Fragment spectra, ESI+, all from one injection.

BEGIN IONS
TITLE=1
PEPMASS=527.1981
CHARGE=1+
81.0701 11 C6H9+
95.0857 17 C7H11+
107.0855 6 C8H11+
109.1012 15 C8H13+
119.0857 10 C9H11+
133.1014 10 C10H13+
153.1276 6 C10H17O+
393.2102 42
411.2216 100
429.2297 56
430.2344 11
447.2423 45 C24H28FN8+
509.1883 6 C24H26FN8O2S+
527.1978 58 C24H28FN8O3S+ (precursor)
END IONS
Formula only (level 4): ion C24H28FN8O3S+; adduct uncertain. Retention 258 s.

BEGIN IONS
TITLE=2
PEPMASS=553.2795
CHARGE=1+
455.3134 73 C27H44NaO4+
456.3158 11
473.3242 100 C27H46NaO5+
474.3279 16
END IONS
C27H46NaO8S+; most likely C27H46O8S as [M+Na]+. No structure assigned. Class: Steroids and steroid derivatives. Retention 259 s.

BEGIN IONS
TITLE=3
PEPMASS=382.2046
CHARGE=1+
79.0543 61 C6H7+
81.0701 63 C6H9+
85.0108 60 C4H5S+
91.0545 46 C7H7+
93.0700 61 C7H9+
105.0698 71 C8H9+
119.0857 63 C9H11+
127.0215 78 C6H7OS+
131.0854 62 C10H11+
133.1016 54 C10H13+
159.1172 46 C12H15+
182.0495 59
250.1121 100 C10H20NO4S+
365.1804 57 C20H29O4S+
END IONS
Tentative composition C20H32NO4S+. Retention 257 s.
